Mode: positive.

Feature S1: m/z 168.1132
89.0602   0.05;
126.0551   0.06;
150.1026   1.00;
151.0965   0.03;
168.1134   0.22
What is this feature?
The ion is C8H14N3O+. RT 1.0 min.
Peak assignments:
150.1026 C8H12N3+ (loss of H2O)
168.1134 precursor

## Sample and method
Source given for the study: environmental samples
Instrument: Q Exactive
Study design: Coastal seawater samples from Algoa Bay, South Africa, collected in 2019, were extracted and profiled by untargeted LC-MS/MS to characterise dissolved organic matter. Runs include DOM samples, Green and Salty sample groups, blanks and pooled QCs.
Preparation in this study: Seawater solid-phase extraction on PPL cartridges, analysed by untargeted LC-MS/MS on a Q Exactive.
Extract: PPL solid-phase extraction
Material: coastal sea water DOM
Dataset: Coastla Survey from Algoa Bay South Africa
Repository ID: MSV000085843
